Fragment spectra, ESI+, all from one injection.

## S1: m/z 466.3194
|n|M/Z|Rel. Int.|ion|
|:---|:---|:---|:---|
|1|412.285|100|C26H38NO3+ loss of 3 H2O|
|2|337.251|94|C24H33O+|
|3|319.239|79|C24H31+|
|4|158.085|71||
|5|227.143|55|C16H19O+|
|6|211.148|45|C16H19+|
|7|213.164|42|C16H21+|
|8|199.150|30|C15H19+|
|9|159.114|30||
|10|212.154|29||
|11|200.139|25||
|12|225.163|22|C17H21+|
|13|413.288|21||
|14|209.137|18|C9H21O5+|
|15|293.233|18|C15H33O5+|
|16|237.154|18||
|17|255.208|15|C19H27+|
|18|320.245|15||
|19|320.136|14||
|20|201.161|14||
|21|251.176|14||
|22|309.262|14||
Call: [M+H]+ of C26H43NO6: glycocholic acid, CC(CCC(=O)NCC(=O)O)C1CCC2C3C(O)CC4CC(O)CCC4(C)C3CC(O)C12C, or an isomer much like it. Retention 216 s.
Possible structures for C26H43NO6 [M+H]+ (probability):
glycocholic acid, CC(CCC(=O)NCC(=O)O)C1CCC2C3C(O)CC4CC(O)CCC4(C)C3CC(O)C12C 0.28
CC(CCC(=O)NCC(=O)O)C1CCC2C3(O)CCC4CC(O)CCC4(C)C3CC(O)C12C 0.12
CC(CCC(=O)NCC(=O)O)C1C(O)CC2C3C(O)CC4CC(O)CCC4(C)C3CCC21C (in silico) 0.03
something else 0.57

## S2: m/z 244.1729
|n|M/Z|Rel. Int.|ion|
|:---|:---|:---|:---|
|1|244.172|100|C16H22NO+ precursor|
|2|159.068|46||
|3|172.076|15|C11H10NO+ (*CCc1cc(=O)c2ccccc2[nH]1)|
|4|185.084|8||
|5|184.073|6||
|6|160.073|5||
|7|242.155|4||
|8|173.081|4||
|9|186.063|3||
|10|120.044|2|C7H6NO+|
|11|174.085|2||
|12|145.049|1||
|13|175.069|1||
|14|158.063|1||
|15|130.064|1||
|16|146.062|1||
|17|168.082|1||
Call: HHQ, CCCCCCCc1cc(=O)c2ccccc2[nH]1; C16H21NO, [M+H]+. No standard was run. Retention 237 s.
Possible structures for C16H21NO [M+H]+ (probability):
HHQ, CCCCCCCc1cc(=O)c2ccccc2[nH]1 0.95
something else 0.05

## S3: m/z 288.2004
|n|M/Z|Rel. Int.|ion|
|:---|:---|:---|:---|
|1|288.197|100|C18H26NO2+ precursor|
|2|159.068|30||
|3|286.182|20||
|4|175.062|12||
|5|186.088|10||
|6|198.091|8||
|7|184.076|8||
|8|172.075|8|C11H10NO+|
|9|162.055|7|C9H8NO2+|
|10|158.060|5|C10H8NO+|
|11|130.063|4||
|12|188.070|4|C11H10NO2+|
|13|160.072|4||
|14|199.097|3||
|15|185.080|3||
|16|202.089|3||
|17|183.070|3||
|18|176.066|2||
|19|173.081|2||
|20|146.060|2|C9H8NO+|
|21|212.107|2||
|22|174.057|2|C10H8NO2+|
Call: Composition C18H26NO2+; not identified further. Likely class: Quinolines and derivatives. Retention 261 s.

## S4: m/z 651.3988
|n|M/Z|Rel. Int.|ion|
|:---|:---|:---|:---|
|1|171.137|100|C10H19O2+|
|2|153.127|83|C10H17O+|
|3|135.118|23|C10H15+|
|4|239.092|11|C12H15O5+|
|5|172.142|11||
|6|189.148|10|C10H21O3+|
|7|97.063|8|C6H9O+|
|8|293.124|8|C12H21O8+|
|9|275.107|7|C19H15O2+|
|10|115.075|6|C6H11O2+|
|11|154.132|5||
|12|257.101|5|C12H17O6+|
|13|190.086|5||
|14|157.046|5||
|15|147.072|5||
|16|305.248|5|C20H33O2+|
|17|153.057|4||
|18|95.086|4|C7H11+|
|19|213.072|4|C17H9+|
|20|318.155|3||
|21|83.048|3||
|22|109.097|3||
Call: Composition C32H59O13+; not identified further. Retention 287 s.

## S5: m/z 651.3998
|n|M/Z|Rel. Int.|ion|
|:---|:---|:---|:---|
|1|153.127|100|C10H17O+|
|2|171.140|49|C10H19O2+|
|3|189.149|18|C10H21O3+|
|4|135.119|12||
|5|172.148|11||
|6|111.117|10|C8H15+|
|7|154.131|10||
|8|239.098|9||
|9|129.059|8||
|10|97.065|7|C6H9O+|
|11|293.125|7|C12H21O8+|
|12|229.154|7||
|13|111.043|6|C6H7O2+|
|14|326.232|6||
|15|93.069|6|C7H9+|
|16|148.069|6||
|17|276.115|5||
|18|275.106|5|C19H15O2+|
|19|171.060|5||
|20|333.002|5||
|21|109.097|5||
|22|154.065|5||
Call: Likely formula C32H58O13 ([M+H]+, ion C32H59O13+). Retention 318 s.
Possible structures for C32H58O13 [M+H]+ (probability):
Rha-Rha-C10-C10, CCCCCCCC(CC(=O)O)OC(=O)CC(CCCCCCC)OC1OC(C)C(O)C(O)C1OC1OC(C)C(O)C(O)C1O 0.50
CCCCCCCC(CC(=O)O)OC(=O)CC(CCCCCCC)OC1OC(C)C(O)C(OC2OC(C)C(O)C(O)C2O)C1O 0.08
something else 0.42

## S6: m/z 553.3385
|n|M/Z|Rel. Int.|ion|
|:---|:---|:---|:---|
|1|553.333|100|C28H50NaO9+ precursor|
|2|407.275|52|C22H40NaO5+|
|3|357.187|47||
|4|211.129|35|C10H20NaO3+|
|5|408.276|15||
|6|169.050|8|C8H9O4+|
|7|358.190|8||
|8|409.294|7||
|9|359.192|5||
|10|187.059|4||
|11|239.161|4|C12H24NaO3+|
|12|386.223|3||
|13|381.165|3||
|14|443.279|2||
|15|219.133|2|C12H20NaO2+|
|16|300.125|2||
|17|412.217|2||
|18|212.136|2||
|19|385.226|2|C20H33O7+|
|20|263.047|2||
|21|181.159|2||
|22|188.035|2||
Call: Likely formula C28H50O9 ([M+Na]+, ion C28H50NaO9+). Retention 336 s.
Possible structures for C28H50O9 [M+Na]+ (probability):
CCCCCCC=CCC(CC(=O)OC(CCCCCCC)CC(=O)O)OC1OC(C)C(O)C(O)C1O 0.12
CCCCCCCC=CC(CC(=O)O)OC(=O)CC(CCCCCCC)OC1OC(C)C(O)C(O)C1O (in silico) 0.11
something else 0.77

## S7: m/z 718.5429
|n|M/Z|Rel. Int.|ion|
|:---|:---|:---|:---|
|1|577.519|100|C37H69O4+|
|2|578.519|37||
|3|575.497|28||
|4|239.244|12||
|5|576.505|10|C33H71NO4P+|
|6|265.253|8|C18H33O+|
|7|109.098|8||
|8|579.529|8||
|9|393.296|7||
|10|282.276|6|C18H36NO+|
|11|280.262|6|C18H34NO+|
|12|339.296|5||
|13|107.082|4||
|14|313.273|4|C19H37O3+|
|15|95.085|4||
|16|123.115|4||
|17|171.061|4||
|18|82.075|3||
|19|111.103|3||
|20|149.133|3||
|21|183.173|3||
|22|211.151|3||
Call: Likely formula C39H76NO8P ([M+H]+, ion C39H77NO8P+). Retention 426 s.

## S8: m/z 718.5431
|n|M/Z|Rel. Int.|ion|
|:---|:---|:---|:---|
|1|577.516|100|C37H69O4+|
|2|265.254|22|C18H33O+|
|3|239.240|21||
|4|578.523|19||
|5|308.287|16||
|6|313.272|13|C19H37O3+|
|7|575.498|12||
|8|339.291|9|C21H39O3+|
|9|95.087|7|C7H11+|
|10|221.234|7||
|11|121.109|7||
|12|314.290|7||
|13|283.292|6||
|14|282.276|6|C18H36NO+|
|15|579.512|5|C33H72O5P+|
|16|194.203|4||
|17|107.082|4||
|18|327.038|4||
|19|149.132|4||
|20|83.089|3||
|21|109.102|3||
|22|150.134|3||
Call: Composition C39H77NO8P+; not identified further. Likely class: Glycerophospholipids. Retention 521 s.

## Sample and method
Sample origin: Pseudomonas aeruginosa
MS platform: microTOF LC
This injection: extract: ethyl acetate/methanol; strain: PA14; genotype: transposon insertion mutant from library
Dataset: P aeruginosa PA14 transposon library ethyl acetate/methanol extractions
Keywords: proteomics
Repository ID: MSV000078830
